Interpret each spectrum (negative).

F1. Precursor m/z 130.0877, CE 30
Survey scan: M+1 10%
57.0349 | 3 [C3H5O- loss of C3H7NO]
59.0140 | 8 [C2H3O2- loss of C4H9N]
68.9984 | 4 [C3HO2- loss of C3H11N]
85.0299 | 2 [C4H5O2- loss of C2H7N]
85.0661 | 4 [C5H9O- loss of CH3NO]
86.0611 | 2 [C4H8NO- loss of C2H4O]
87.0455 | 4 [C4H7O2- loss of C2H5N]
88.0407 | 5 [C3H6NO2- loss of C3H6]
102.9891 | 3
130.0878 | 100 [C6H12NO2- precursor]
-> C6H12NO2-; most likely C6H13NO2 as [M-H]-. No structure assigned. Estimated probability 0.90. RT 226 s.

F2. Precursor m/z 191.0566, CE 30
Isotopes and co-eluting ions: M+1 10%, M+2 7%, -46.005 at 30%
53.9102 | 5
57.0350 | 5 [C3H5O-]
85.0297 | 12 [C4H5O2-]
89.0252 | 8 [C3H5O3-]
101.0249 | 43 [C4H5O3- loss of C3H6O3]
102.9496 | 7
103.0405 | 9 [C4H7O3- loss of C3H4O3]
109.9564 | 4
129.0198 | 87 [C5H5O4- loss of C2H6O2]
129.0561 | 44 [C6H9O3- loss of CH2O3]
145.0515 | 10 [C6H9O4- loss of CH2O2]
147.0312 | 7 [C5H7O5- loss of C2H4O]
160.9174 | 6
173.0456 | 100 [C7H9O5- loss of H2O]
191.0567 | 74 [C7H11O6- precursor]
-> Ion formula C7H11O6-; adduct and structure open. Estimated probability 1.00. RT 226 s.

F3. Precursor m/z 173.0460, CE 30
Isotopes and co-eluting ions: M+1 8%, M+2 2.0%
57.0347 | 5 [C3H5O-]
59.0140 | 17 [C2H3O2-]
67.0555 | 7 [C5H7-]
83.0503 | 5 [C5H7O- loss of C2H2O4]
85.0297 | 42 [C4H5O2- loss of C3H4O3]
85.0661 | 18 [C5H9O- loss of C2O4]
101.0248 | 19 [C4H5O3- loss of C3H4O2]
111.0455 | 83 [C6H7O2- loss of CH2O3]
129.0198 | 38 [C5H5O4- loss of C2H4O]
129.0561 | 100 [C6H9O3- loss of CO2]
145.0510 | 17 [C6H9O4- loss of CO]
154.9479 | 21
173.0459 | 96 [C7H9O5- precursor]
-> Ion formula C7H9O5-; adduct and structure open. Estimated probability 1.00. RT 231 s.

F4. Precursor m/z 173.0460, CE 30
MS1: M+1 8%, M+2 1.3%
57.0347 | 5 [C3H5O-]
59.0140 | 18 [C2H3O2-]
67.0554 | 5 [C5H7-]
83.0504 | 5 [C5H7O- loss of C2H2O4]
85.0297 | 40 [C4H5O2- loss of C3H4O3]
85.0661 | 17 [C5H9O- loss of C2O4]
101.0247 | 18 [C4H5O3- loss of C3H4O2]
111.0455 | 78 [C6H7O2- loss of CH2O3]
129.0198 | 37 [C5H5O4- loss of C2H4O]
129.0561 | 100 [C6H9O3- loss of CO2]
145.0511 | 17 [C6H9O4- loss of CO]
154.9479 | 22
173.0459 | 97 [C7H9O5- precursor]
-> Ion formula C7H9O5-; adduct and structure open. Estimated probability 1.00. RT 236 s.

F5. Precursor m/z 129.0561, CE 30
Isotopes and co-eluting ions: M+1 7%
57.0348 | 37 [C3H5O- loss of C3H4O2]
59.0141 | 100 [C2H3O2- loss of C4H6O]
91.0155 | 40
129.0565 | 95 [C6H9O3- precursor]
-> Ion formula C6H9O3-; adduct and structure open. Estimated probability 1.00. RT 229 s.

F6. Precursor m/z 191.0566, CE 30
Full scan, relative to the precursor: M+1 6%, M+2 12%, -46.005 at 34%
77.9790 | 32
129.0202 | 100 [C5H5O4- loss of C2H6O2]
129.0559 | 40 [C6H9O3- loss of CH2O3]
173.0456 | 87 [C7H9O5- loss of H2O]
191.0568 | 77 [C7H11O6- precursor]
-> Ion formula C7H11O6-; adduct and structure open. Estimated probability 1.00. RT 239 s.

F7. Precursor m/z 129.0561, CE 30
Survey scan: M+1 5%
57.0349 | 40 [C3H5O- loss of C3H4O2]
59.0141 | 96 [C2H3O2- loss of C4H6O]
85.0302 | 28 [C4H5O2- loss of C2H4O]
85.0660 | 38 [C5H9O- loss of CO2]
129.0566 | 100 [C6H9O3- precursor]
-> Ion formula C6H9O3-; adduct and structure open. Estimated probability 1.00. RT 233 s.

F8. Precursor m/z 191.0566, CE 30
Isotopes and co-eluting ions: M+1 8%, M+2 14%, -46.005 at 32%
85.0299 | 19 [C4H5O2-]
89.0248 | 16 [C3H5O3-]
101.0249 | 38 [C4H5O3- loss of C3H6O3]
103.0118 | 6
103.0401 | 7 [C4H7O3- loss of C3H4O3]
111.0455 | 12 [C6H7O2- loss of CH4O4]
119.0504 | 11
121.0306 | 8
129.0198 | 93 [C5H5O4- loss of C2H6O2]
129.0558 | 41 [C6H9O3- loss of CH2O3]
135.0458 | 18
145.0301 | 45
145.0512 | 7 [C6H9O4- loss of CH2O2]
147.0315 | 12
147.0459 | 18
163.0406 | 33
173.0251 | 66
173.0462 | 100 [C7H9O5- loss of H2O]
187.9685 | 5
191.0570 | 70 [C7H11O6- precursor]
-> Ion formula C7H11O6-; adduct and structure open. Estimated probability 1.00. RT 222 s.

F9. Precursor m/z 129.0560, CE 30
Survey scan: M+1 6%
57.0347 | 39 [C3H5O- loss of C3H4O2]
59.0141 | 100 [C2H3O2- loss of C4H6O]
67.9155 | 27
85.0661 | 41 [C5H9O- loss of CO2]
129.0561 | 89 [C6H9O3- precursor]
-> Ion formula C6H9O3-; adduct and structure open. Estimated probability 1.00. RT 224 s.

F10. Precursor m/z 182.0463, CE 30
43.0422 | 18
90.1074 | 17
112.0839 | 18
138.0204 | 26 [C6H4NO3- loss of C2H4O]
138.0562 | 100 [C7H8NO2- loss of CO2]
175.1393 | 18
182.0464 | 38 [C8H8NO4- precursor]
-> C8H8NO4-; most likely C8H9NO4 as [M-H]-. No structure assigned. Estimated probability 0.97. RT 238 s.
Possible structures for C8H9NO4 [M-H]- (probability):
  Dihydroxyphenylglycine, NC(C(=O)O)c1cc(O)cc(O)c1 (43%)
  not listed (57%)

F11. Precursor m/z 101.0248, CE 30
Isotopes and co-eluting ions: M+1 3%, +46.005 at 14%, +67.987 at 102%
54.9641 | 14
57.0347 | 26 [C3H5O- loss of CO2]
59.0141 | 31 [C2H3O2- loss of C2H2O]
71.9252 | 15
73.0299 | 88 [C3H5O2- loss of CO]
101.0250 | 100 [C4H5O3- precursor]
-> Ion formula C4H5O3-; adduct and structure open. Estimated probability 1.00. RT 238 s.

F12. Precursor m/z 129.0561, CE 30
57.0347 | 37 [C3H5O- loss of C3H4O2]
59.0141 | 90 [C2H3O2- loss of C4H6O]
85.0300 | 37 [C4H5O2- loss of C2H4O]
95.9015 | 26
129.0567 | 100 [C6H9O3- precursor]
-> Ion formula C6H9O3-; adduct and structure open. Estimated probability 1.00. RT 237 s.

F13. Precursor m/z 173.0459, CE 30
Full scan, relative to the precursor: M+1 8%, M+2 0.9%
57.0348 | 5 [C3H5O-]
59.0140 | 17 [C2H3O2-]
67.0555 | 6 [C5H7-]
83.0507 | 5 [C5H7O- loss of C2H2O4]
85.0297 | 37 [C4H5O2- loss of C3H4O3]
85.0661 | 20 [C5H9O- loss of C2O4]
101.0247 | 16 [C4H5O3- loss of C3H4O2]
111.0455 | 80 [C6H7O2- loss of CH2O3]
129.0197 | 39 [C5H5O4- loss of C2H4O]
129.0561 | 100 [C6H9O3- loss of CO2]
145.0511 | 18 [C6H9O4- loss of CO]
154.9477 | 22
173.0459 | 94 [C7H9O5- precursor]
-> Ion formula C7H9O5-; adduct and structure open. Estimated probability 1.00. RT 227 s.

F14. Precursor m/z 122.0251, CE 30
87.9745 | 13
94.0302 | 28 [C5H4NO- loss of CO]
118.8995 | 13
122.0251 | 100 [C6H4NO2- precursor]
-> C6H4NO2-; most likely C6H5NO2 as [M-H]-. No structure assigned. Estimated probability 0.91. RT 221 s.
Possible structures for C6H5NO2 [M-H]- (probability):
  5-iminocyclohex-3-ene-1,2-dione, N=C1C=CC(=O)C(=O)C1 (10%)
  2-oxo-1H-pyridine-3-carbaldehyde, O=Cc1ccc[nH]c1=O (5%)
  5-hydroxypyridine-2-carbaldehyde, O=Cc1ccc(O)cn1 (3%)
  not listed (82%)

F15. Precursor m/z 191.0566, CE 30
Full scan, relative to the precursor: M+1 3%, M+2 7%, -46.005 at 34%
101.0250 | 45 [C4H5O3- loss of C3H6O3]
129.0198 | 100 [C5H5O4- loss of C2H6O2]
143.0709 | 34
173.0462 | 94 [C7H9O5- loss of H2O]
191.0573 | 57 [C7H11O6- precursor]
-> Ion formula C7H11O6-; adduct and structure open. Estimated probability 1.00. RT 235 s.

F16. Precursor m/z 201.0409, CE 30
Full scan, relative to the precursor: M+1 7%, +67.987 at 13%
50.9555 | 4
59.0141 | 15 [C2H3O2-]
85.0303 | 6 [C4H5O2-]
93.1273 | 3
95.0511 | 4 [C6H7O-]
109.0301 | 6 [C6H5O2- loss of C2H4O4]
111.0091 | 74 [C5H3O3- loss of C3H6O3]
121.0302 | 12 [C7H5O2- loss of CH4O4]
129.0207 | 10
139.1131 | 4
154.9490 | 4
163.9957 | 4
184.8130 | 4
188.9399 | 4
201.0409 | 100 [C8H9O6- precursor]
-> Ion formula C8H9O6-; adduct and structure open. Estimated probability 1.00. RT 235 s.

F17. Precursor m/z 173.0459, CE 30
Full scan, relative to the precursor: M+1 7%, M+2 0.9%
57.0347 | 5 [C3H5O-]
59.0140 | 16 [C2H3O2-]
67.0556 | 5 [C5H7-]
83.0505 | 5 [C5H7O- loss of C2H2O4]
85.0297 | 41 [C4H5O2- loss of C3H4O3]
85.0661 | 20 [C5H9O- loss of C2O4]
101.0247 | 18 [C4H5O3- loss of C3H4O2]
111.0455 | 75 [C6H7O2- loss of CH2O3]
129.0197 | 38 [C5H5O4- loss of C2H4O]
129.0561 | 100 [C6H9O3- loss of CO2]
145.0511 | 16 [C6H9O4- loss of CO]
154.9478 | 21
173.0459 | 94 [C7H9O5- precursor]
-> Ion formula C7H9O5-; adduct and structure open. Estimated probability 1.00. RT 219 s.

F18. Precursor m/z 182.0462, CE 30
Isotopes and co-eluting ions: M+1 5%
88.1213 | 28
120.1624 | 24
138.0204 | 74 [C6H4NO3- loss of C2H4O]
138.0565 | 100 [C7H8NO2- loss of CO2]
182.0471 | 40 [C8H8NO4- precursor]
-> C8H8NO4-; most likely C8H9NO4 as [M-H]-. No structure assigned. Estimated probability 0.90. RT 229 s.
Possible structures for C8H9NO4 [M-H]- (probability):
  Dihydroxyphenylglycine, NC(C(=O)O)c1cc(O)cc(O)c1 (30%)
  CCCC1=C(C(=O)O)C(=O)NC1=O (in silico) (3%)
  not listed (67%)

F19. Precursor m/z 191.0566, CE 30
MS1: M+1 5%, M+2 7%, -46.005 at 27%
57.0350 | 6 [C3H5O-]
59.0141 | 6 [C2H3O2-]
61.9878 | 5
77.0880 | 5
85.0298 | 13 [C4H5O2-]
89.0247 | 9 [C3H5O3-]
101.0244 | 35 [C4H5O3- loss of C3H6O3]
102.9494 | 5
103.0403 | 8 [C4H7O3- loss of C3H4O3]
111.0457 | 6 [C6H7O2- loss of CH4O4]
129.0197 | 92 [C5H5O4- loss of C2H6O2]
129.0560 | 38 [C6H9O3- loss of CH2O3]
147.0306 | 17 [C5H7O5- loss of C2H4O]
164.0336 | 4
173.0457 | 100 [C7H9O5- loss of H2O]
191.0560 | 62 [C7H11O6- precursor]
-> Ion formula C7H11O6-; adduct and structure open. Estimated probability 1.00. RT 231 s.

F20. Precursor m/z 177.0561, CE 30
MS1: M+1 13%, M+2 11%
49.9619 | 1
80.0365 | 1
115.0557 | 2 [C9H7- loss of CH2O3]
133.0664 | 1 [C9H9O- loss of CO2]
159.0456 | 17 [C10H7O2- loss of H2O]
175.0402 | 8
177.0562 | 100 [C10H9O3- precursor]
-> C10H9O3-; most likely C10H10O3 as [M-H]-. No structure assigned. Estimated probability 0.99. RT 235 s.
Possible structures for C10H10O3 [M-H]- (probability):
  Isosclerone, O=C1CCC(O)c2cccc(O)c21 (39%)
  3,4-dihydro-4,6-dihydroxynaphthalen-1(2H)-one, O=C1CCC(O)c2cc(O)ccc21 (7%)
  1a,2,7,7a-tetrahydronaphtho[2,3-b]oxirene-2,7-diol, OC1c2ccccc2C(O)C2OC12 (6%)
  not listed (48%)

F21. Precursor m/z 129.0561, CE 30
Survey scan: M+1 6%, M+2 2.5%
45.9811 | 31
57.0349 | 42 [C3H5O- loss of C3H4O2]
59.0142 | 84 [C2H3O2- loss of C4H6O]
85.0302 | 34 [C4H5O2- loss of C2H4O]
129.0563 | 100 [C6H9O3- precursor]
-> Ion formula C6H9O3-; adduct and structure open. Estimated probability 1.00. RT 220 s.

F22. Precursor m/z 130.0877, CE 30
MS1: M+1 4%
57.0348 | 3 [C3H5O- loss of C3H7NO]
59.0139 | 8 [C2H3O2- loss of C4H9N]
61.9881 | 2
68.9983 | 3 [C3HO2- loss of C3H11N]
73.0295 | 2 [C3H5O2- loss of C3H7N]
81.1141 | 2
85.0658 | 4 [C5H9O- loss of CH3NO]
86.0617 | 2 [C4H8NO- loss of C2H4O]
88.0405 | 5 [C3H6NO2- loss of C3H6]
94.1166 | 2
101.0246 | 2
102.9888 | 3
112.0412 | 2
130.0877 | 100 [C6H12NO2- precursor]
-> Ion formula C6H12NO2-; adduct and structure open. Estimated probability 1.00. RT 230 s.

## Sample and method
Organism: Staphylococcus xylosus
Acquired on: Thermo Orbitrap Exploris 120
Group: psychrophile
Treatment: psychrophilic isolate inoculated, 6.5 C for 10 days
Strain: isolate E63
Method: negative ion mode
Material: sterilized milk culture
Run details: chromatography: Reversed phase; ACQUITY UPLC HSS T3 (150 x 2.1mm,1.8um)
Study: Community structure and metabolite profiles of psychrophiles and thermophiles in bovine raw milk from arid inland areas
